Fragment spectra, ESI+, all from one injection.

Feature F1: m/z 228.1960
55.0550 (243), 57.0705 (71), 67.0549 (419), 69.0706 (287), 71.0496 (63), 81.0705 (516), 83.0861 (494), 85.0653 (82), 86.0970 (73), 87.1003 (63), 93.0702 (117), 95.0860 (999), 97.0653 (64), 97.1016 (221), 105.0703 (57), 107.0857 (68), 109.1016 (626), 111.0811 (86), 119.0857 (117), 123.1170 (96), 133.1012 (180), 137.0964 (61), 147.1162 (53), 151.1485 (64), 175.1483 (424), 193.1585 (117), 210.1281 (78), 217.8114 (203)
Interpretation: Composition C13H26NO2+; not identified further. Likely class: Fatty Acyls. tR 3.7 min.
Peaks:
  55.0550 C4H7+
  57.0705 C4H9+
  67.0549 C5H7+
  69.0706 C5H9+
  71.0496 C4H7O+
  81.0705 C6H9+
  83.0861 C6H11+
  85.0653 C5H9O+
  86.0970 C5H12N+
  93.0702 C7H9+
  95.0860 C7H11+
  97.0653 C6H9O+
  97.1016 C7H13+
  105.0703 C8H9+
  107.0857 C8H11+
  109.1016 C8H13+
  111.0811 C7H11O+
  119.0857 C9H11+
  123.1170 C9H15+
  133.1012 C10H13+
  147.1162 C11H15+
  151.1485 C11H19+
  175.1483 C13H19+
  193.1585 C13H21O+

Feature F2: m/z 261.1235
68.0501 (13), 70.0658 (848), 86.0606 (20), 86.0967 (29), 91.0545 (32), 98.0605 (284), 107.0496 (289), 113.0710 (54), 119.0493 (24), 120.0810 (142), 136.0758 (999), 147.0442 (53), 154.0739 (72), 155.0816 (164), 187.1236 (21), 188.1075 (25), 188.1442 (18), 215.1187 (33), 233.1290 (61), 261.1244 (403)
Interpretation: Putatively cyclo(tyrosyl-prolyl) (C14H16N2O3, [M+H]+): O=C1C(Cc2ccc(O)cc2)N=C(O)C2CCCN12. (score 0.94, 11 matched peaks). tR 3.8 min.
Peaks:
  70.0658 C4H8N+ pyrrolinium (proline/pyrrolidine immonium)
  98.0605 C5H8NO+
  107.0496 C7H7O+ hydroxybenzyl
  113.0710 C5H9N2O+
  119.0493 C8H7O+
  136.0758 C8H10NO+ tyrosine immonium
  147.0442 C9H7O2+
  155.0816 C7H11N2O2+ from *C1N=C(O)C2CCCN2C1=O
  188.1075 C12H14NO+
  233.1290 C13H17N2O2+
  261.1244 precursor

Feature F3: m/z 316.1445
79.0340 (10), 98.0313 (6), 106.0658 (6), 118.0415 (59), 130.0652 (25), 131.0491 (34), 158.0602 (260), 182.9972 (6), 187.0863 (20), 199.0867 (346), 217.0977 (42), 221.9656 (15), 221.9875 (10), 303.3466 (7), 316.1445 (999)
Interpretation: C20H18N3O+; most likely C20H17N3O as [M+H]+. No structure assigned. Likely class: Indoles and derivatives. tR 4.1 min.
Peaks:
  118.0415 C8H6O+•
  130.0652 C9H8N+
  131.0491 C9H7O+
  158.0602 C10H8NO+
  187.0863 C11H11N2O+
  199.0867 C12H11N2O+
  316.1445 precursor

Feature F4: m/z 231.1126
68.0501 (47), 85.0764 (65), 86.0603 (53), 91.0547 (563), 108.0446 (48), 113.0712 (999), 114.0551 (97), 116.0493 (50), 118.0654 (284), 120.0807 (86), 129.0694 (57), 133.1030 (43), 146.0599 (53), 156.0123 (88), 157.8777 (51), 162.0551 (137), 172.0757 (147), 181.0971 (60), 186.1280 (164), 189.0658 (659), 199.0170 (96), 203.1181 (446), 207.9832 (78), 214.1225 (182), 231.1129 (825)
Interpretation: Composition C13H15N2O2+; not identified further. tR 3.8 min.
Candidates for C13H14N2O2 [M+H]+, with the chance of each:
  CCC1NC(=O)C(=Cc2ccccc2)NC1=O (in silico) 0.08
  5-benzylidene-3-propylimidazolidine-2,4-dione, CCCN1C(=O)NC(=Cc2ccccc2)C1=O 0.06
  other 0.86
Peaks:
  68.0501 C4H6N+
  85.0764 C4H9N2+
  86.0603 C4H8NO+
  91.0547 C7H7+
  108.0446 C6H6NO+
  113.0712 C5H9N2O+
  114.0551 C5H8NO2+
  116.0493 C8H6N+
  118.0654 C8H8N+
  120.0807 C8H10N+
  129.0694 C10H9+
  146.0599 C9H8NO+
  162.0551 C9H8NO2+
  172.0757 C11H10NO+
  181.0971 C9H13N2O2+
  189.0658 C10H9N2O2+
  203.1181 C12H15N2O+
  231.1129 precursor

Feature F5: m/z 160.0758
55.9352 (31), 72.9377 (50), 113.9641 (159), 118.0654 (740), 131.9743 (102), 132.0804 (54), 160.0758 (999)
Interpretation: C10H10NO+; most likely C10H9NO as [M+H]+. No structure assigned. Likely class: Indoles and derivatives. tR 3.8 min.
Candidates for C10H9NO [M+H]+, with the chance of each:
  3-Acetylindole, CC(=O)c1c[nH]c2ccccc12 0.15
  Indole-3-acetaldehyde, O=CCc1c[nH]c2ccccc12 0.07
  other 0.78
Peaks:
  118.0654 C8H8N+
  132.0804 C9H10N+
  160.0758 precursor

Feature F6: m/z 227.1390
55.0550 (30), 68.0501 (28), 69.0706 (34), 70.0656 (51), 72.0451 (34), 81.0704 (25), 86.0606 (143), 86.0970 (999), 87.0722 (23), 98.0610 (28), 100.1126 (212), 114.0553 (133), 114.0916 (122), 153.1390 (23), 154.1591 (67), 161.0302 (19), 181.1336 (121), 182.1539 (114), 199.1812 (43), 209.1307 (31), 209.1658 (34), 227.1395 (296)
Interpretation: C11H19N2O3+; most likely C11H18N2O3 as [M+H]+. No structure assigned. Likely class: Carboxylic acids and derivatives. tR 4.1 min.
Candidates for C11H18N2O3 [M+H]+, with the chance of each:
  cyclo(L-Leu-L-4-Hyp), CC(C)CC1NC(=O)C2CC(O)CN2C1=O 0.15
  CC(C)CC1NC(=O)C2C(O)CCN2C1=O 0.11
  CCC(C)C1NC(=O)C2CC(O)CN2C1=O 0.06
  CCC(C)C1NC(=O)C2C(O)CCN2C1=O 0.04
  CC(C)CC1N=C(O)C2CCC(O)N2C1=O 0.03
  other 0.61
Peaks:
  70.0656 C4H8N+
  86.0606 C4H8NO+
  86.0970 C5H12N+
  100.1126 C6H14N+
  114.0553 C5H8NO2+
  114.0916 C6H12NO+
  181.1336 C10H17N2O+
  227.1395 precursor

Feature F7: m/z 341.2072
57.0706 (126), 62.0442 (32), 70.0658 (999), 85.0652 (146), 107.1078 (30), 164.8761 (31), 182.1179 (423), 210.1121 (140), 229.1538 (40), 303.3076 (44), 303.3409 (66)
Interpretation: C17H29N2O5+; most likely C17H28N2O5 as [M+H]+. No structure assigned. Likely class: Carboxylic acids and derivatives. tR 3.5 min.
Peaks:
  57.0706 C4H9+
  70.0658 C4H8N+
  85.0652 C5H9O+
  182.1179 C10H16NO2+
  210.1121 C11H16NO3+

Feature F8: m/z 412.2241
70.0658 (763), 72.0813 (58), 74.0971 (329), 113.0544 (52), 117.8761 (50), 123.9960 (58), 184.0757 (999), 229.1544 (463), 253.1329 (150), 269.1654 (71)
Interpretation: No annotation. tR 4.0 min.

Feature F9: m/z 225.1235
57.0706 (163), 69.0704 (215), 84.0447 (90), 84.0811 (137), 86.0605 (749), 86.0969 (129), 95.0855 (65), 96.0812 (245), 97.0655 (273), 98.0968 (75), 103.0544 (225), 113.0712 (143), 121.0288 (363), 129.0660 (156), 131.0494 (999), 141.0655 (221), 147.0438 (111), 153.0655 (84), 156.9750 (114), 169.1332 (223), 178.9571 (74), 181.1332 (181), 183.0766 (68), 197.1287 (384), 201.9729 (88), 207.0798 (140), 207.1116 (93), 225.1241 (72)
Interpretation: Ion formula probably C11H17N2O3+. tR 3.8 min.
Peaks:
  57.0706 C4H9+
  69.0704 C5H9+
  84.0447 C4H6NO+
  84.0811 C5H10N+
  86.0605 C4H8NO+
  86.0969 C5H12N+
  95.0855 C7H11+
  96.0812 C6H10N+
  97.0655 C6H9O+
  98.0968 C6H12N+
  103.0544 C8H7+
  113.0712 C5H9N2O+
  121.0288 C7H5O2+
  129.0660 C5H9N2O2+
  131.0494 C9H7O+
  141.0655 C6H9N2O2+
  147.0438 C9H7O2+
  153.0655 C7H9N2O2+
  169.1332 C9H17N2O+
  181.1332 C10H17N2O+
  183.0766 C8H11N2O3+
  197.1287 C10H17N2O2+
  225.1241 precursor

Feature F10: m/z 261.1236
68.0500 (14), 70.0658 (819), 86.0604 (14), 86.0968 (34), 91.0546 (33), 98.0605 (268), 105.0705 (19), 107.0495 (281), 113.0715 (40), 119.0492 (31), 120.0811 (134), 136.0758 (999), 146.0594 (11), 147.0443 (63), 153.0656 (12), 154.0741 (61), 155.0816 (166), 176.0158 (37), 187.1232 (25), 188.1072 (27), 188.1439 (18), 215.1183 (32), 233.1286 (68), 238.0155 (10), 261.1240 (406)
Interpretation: cyclo(tyrosyl-prolyl), C14H16N2O3, [M+H]+, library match (level 2). SMILES O=C1C(Cc2ccc(O)cc2)N=C(O)C2CCCN12. Class: Organic acids and derivatives > Carboxylic acids and derivatives. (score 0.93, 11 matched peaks). tR 3.9 min.
Peaks:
  70.0658 C4H8N+ pyrrolinium (proline/pyrrolidine immonium)
  98.0605 C5H8NO+
  107.0495 C7H7O+ hydroxybenzyl
  113.0715 C5H9N2O+
  119.0492 C8H7O+
  136.0758 C8H10NO+ tyrosine immonium
  147.0443 C9H7O2+
  155.0816 C7H11N2O2+ from *C1N=C(O)C2CCCN2C1=O
  188.1072 C12H14NO+
  233.1286 C13H17N2O2+
  261.1240 precursor

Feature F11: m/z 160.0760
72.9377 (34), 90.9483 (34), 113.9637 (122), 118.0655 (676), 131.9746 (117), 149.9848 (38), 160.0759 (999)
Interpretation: C10H10NO+; most likely C10H9NO as [M+H]+. No structure assigned. Likely class: Indoles and derivatives. tR 4.1 min.
Candidates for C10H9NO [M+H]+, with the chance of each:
  3-Acetylindole, CC(=O)c1c[nH]c2ccccc12 0.15
  Indole-3-acetaldehyde, O=CCc1c[nH]c2ccccc12 0.07
  other 0.78
Peaks:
  118.0655 C8H8N+
  160.0759 precursor

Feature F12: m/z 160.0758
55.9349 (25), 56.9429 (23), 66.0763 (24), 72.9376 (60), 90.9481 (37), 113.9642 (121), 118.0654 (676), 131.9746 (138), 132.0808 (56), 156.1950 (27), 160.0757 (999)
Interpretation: C10H10NO+; most likely C10H9NO as [M+H]+. No structure assigned. Likely class: Indoles and derivatives. tR 3.5 min.
Candidates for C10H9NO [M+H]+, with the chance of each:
  3-Acetylindole, CC(=O)c1c[nH]c2ccccc12 0.15
  Indole-3-acetaldehyde, O=CCc1c[nH]c2ccccc12 0.07
  other 0.78
Peaks:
  118.0654 C8H8N+
  132.0808 C9H10N+
  160.0757 precursor

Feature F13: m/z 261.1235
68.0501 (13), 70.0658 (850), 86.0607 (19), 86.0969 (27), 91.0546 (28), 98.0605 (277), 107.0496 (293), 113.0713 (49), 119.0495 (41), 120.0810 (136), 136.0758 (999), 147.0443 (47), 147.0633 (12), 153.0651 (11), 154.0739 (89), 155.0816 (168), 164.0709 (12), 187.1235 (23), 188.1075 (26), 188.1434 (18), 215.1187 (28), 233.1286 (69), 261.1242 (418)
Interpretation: cyclo(tyrosyl-prolyl), C14H16N2O3, [M+H]+, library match (level 2). SMILES O=C1C(Cc2ccc(O)cc2)N=C(O)C2CCCN12. Compound class: Organic acids and derivatives > Carboxylic acids and derivatives. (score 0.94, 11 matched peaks). tR 4.0 min.
Peaks:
  70.0658 C4H8N+ pyrrolinium (proline/pyrrolidine immonium)
  98.0605 C5H8NO+
  107.0496 C7H7O+ hydroxybenzyl
  113.0713 C5H9N2O+
  119.0495 C8H7O+
  136.0758 C8H10NO+ tyrosine immonium
  147.0443 C9H7O2+
  155.0816 C7H11N2O2+ from *C1N=C(O)C2CCCN2C1=O
  188.1075 C12H14NO+
  233.1286 C13H17N2O2+
  261.1242 precursor

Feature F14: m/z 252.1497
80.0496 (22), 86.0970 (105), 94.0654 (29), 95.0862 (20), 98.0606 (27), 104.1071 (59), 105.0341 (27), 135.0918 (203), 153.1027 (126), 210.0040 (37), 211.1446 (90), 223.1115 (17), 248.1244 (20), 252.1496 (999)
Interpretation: Composition C16H18N3+; not identified further. Likely class: Indoles and derivatives. tR 4.0 min.
Peaks:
  80.0496 C5H6N+
  86.0970 C5H12N+
  94.0654 C6H8N+
  95.0862 C7H11+
  135.0918 C8H11N2+
  252.1496 precursor

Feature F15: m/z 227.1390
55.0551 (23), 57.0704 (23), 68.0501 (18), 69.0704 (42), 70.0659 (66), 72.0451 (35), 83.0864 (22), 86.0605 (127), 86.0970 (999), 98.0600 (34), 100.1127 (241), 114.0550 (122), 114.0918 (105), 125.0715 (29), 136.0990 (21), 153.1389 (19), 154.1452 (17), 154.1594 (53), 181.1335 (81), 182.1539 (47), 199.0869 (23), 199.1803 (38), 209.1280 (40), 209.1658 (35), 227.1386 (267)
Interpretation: C11H19N2O3+; most likely C11H18N2O3 as [M+H]+. No structure assigned. Likely class: Carboxylic acids and derivatives. tR 3.9 min.
Candidates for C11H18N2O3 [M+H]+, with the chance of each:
  cyclo(L-Leu-L-4-Hyp), CC(C)CC1NC(=O)C2CC(O)CN2C1=O 0.15
  CC(C)CC1NC(=O)C2C(O)CCN2C1=O 0.11
  CCC(C)C1NC(=O)C2CC(O)CN2C1=O 0.06
  CCC(C)C1NC(=O)C2C(O)CCN2C1=O 0.04
  CC(C)CC1N=C(O)C2CCC(O)N2C1=O 0.03
  other 0.61
Peaks:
  69.0704 C5H9+
  70.0659 C4H8N+
  86.0605 C4H8NO+
  86.0970 C5H12N+
  100.1127 C6H14N+
  114.0550 C5H8NO2+
  114.0918 C6H12NO+
  181.1335 C10H17N2O+
  209.1280 C11H17N2O2+
  227.1386 precursor

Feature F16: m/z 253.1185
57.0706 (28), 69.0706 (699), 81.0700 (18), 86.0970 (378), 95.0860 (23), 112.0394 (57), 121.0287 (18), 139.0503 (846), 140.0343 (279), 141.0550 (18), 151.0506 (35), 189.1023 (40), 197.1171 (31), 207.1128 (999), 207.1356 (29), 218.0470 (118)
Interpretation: C12H17N2O4+; most likely C12H16N2O4 as [M+H]+. No structure assigned. tR 3.6 min.
Candidates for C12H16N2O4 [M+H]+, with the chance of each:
  CCC(C)C(NC(=O)c1ncccc1O)C(=O)O 0.44
  CCC(C)C(NC(=O)c1ccc[nH]c1=O)C(=O)O 0.04
  other 0.52
Peaks:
  69.0706 C5H9+
  86.0970 C5H12N+
  112.0394 C5H6NO2+
  139.0503 C6H7N2O2+
  140.0343 C6H6NO3+
  189.1023 C11H13N2O+
  207.1128 C11H15N2O2+

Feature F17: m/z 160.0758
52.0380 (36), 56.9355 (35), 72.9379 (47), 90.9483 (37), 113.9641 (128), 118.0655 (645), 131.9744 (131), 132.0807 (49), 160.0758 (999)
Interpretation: C10H10NO+; most likely C10H9NO as [M+H]+. No structure assigned. tR 3.7 min.
Candidates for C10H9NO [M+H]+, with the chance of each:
  3-Acetylindole, CC(=O)c1c[nH]c2ccccc12 0.15
  Indole-3-acetaldehyde, O=CCc1c[nH]c2ccccc12 0.07
  other 0.78
Peaks:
  118.0655 C8H8N+
  132.0807 C9H10N+
  160.0758 precursor

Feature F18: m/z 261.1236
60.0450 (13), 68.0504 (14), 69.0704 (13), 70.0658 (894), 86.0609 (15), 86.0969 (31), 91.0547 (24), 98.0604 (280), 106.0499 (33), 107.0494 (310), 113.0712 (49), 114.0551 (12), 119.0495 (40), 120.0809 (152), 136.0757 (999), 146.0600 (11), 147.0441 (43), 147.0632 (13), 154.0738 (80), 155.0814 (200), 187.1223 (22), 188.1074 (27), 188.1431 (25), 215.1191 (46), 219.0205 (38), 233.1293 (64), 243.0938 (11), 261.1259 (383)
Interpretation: Level 2: cyclo(tyrosyl-prolyl) | C14H16N2O3 | [M+H]+ | O=C1C(Cc2ccc(O)cc2)N=C(O)C2CCCN12. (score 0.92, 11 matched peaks). tR 3.8 min.
Peaks:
  70.0658 C4H8N+ pyrrolinium (proline/pyrrolidine immonium)
  98.0604 C5H8NO+
  107.0494 C7H7O+ hydroxybenzyl
  113.0712 C5H9N2O+
  119.0495 C8H7O+
  136.0757 C8H10NO+ tyrosine immonium
  147.0441 C9H7O2+
  155.0814 C7H11N2O2+ from *C1N=C(O)C2CCCN2C1=O
  188.1074 C12H14NO+
  233.1293 C13H17N2O2+
  261.1259 precursor

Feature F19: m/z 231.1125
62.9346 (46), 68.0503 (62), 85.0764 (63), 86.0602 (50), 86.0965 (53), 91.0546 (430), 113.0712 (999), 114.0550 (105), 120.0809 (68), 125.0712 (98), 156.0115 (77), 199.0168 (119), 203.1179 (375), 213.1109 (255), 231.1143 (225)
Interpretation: Composition C13H15N2O2+; not identified further. tR 3.7 min.
Candidates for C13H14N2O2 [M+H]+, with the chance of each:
  2-benzyl-4-(dimethylaminomethylidene)-1,3-oxazol-5-one, CN(C)C=C1N=C(Cc2ccccc2)OC1=O 0.11
  other 0.89
Peaks:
  68.0503 C4H6N+
  85.0764 C4H9N2+
  86.0602 C4H8NO+
  91.0546 C7H7+
  113.0712 C5H9N2O+
  114.0550 C5H8NO2+
  120.0809 C8H10N+
  125.0712 C6H9N2O+
  203.1179 C12H15N2O+
  231.1143 precursor

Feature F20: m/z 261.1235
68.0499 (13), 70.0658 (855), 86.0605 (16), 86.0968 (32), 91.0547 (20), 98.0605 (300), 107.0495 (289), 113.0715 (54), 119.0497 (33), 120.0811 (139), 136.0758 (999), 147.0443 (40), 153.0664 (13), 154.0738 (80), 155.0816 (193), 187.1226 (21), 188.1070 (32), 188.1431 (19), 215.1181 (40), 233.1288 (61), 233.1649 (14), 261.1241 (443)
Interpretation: [M+H]+, C14H16N2O3, c1(O)ccc(CC2N=C(O)C3CCCN3C2=O)cc1, cyclo(tyrosyl-prolyl) [level 2]. Belongs to Carboxylic acids and derivatives. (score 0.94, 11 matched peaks). tR 3.6 min.
Peaks:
  70.0658 C4H8N+ pyrrolinium (proline/pyrrolidine immonium)
  98.0605 C5H8NO+
  107.0495 C7H7O+ hydroxybenzyl
  113.0715 C5H9N2O+
  119.0497 C8H7O+
  136.0758 C8H10NO+ tyrosine immonium
  147.0443 C9H7O2+
  155.0816 C7H11N2O2+ from *C1N=C(O)C2CCCN2C1=O
  188.1070 C12H14NO+
  233.1288 C13H17N2O2+
  261.1241 precursor

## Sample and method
Organism: Bacillus subtilis
Study design: Bacillus subtilis was exposed to the antibiotics sulfamethoxazole and sulfadimethoxine and the pesticide asulam to look for biotransformation products. Chemical proportionality analysis was used to link parent compounds to their metabolites. Controls without xenobiotic were run alongside.
Treatment: untreated control
Study: ChemProp2-Xenobiotic Metabolism
MassIVE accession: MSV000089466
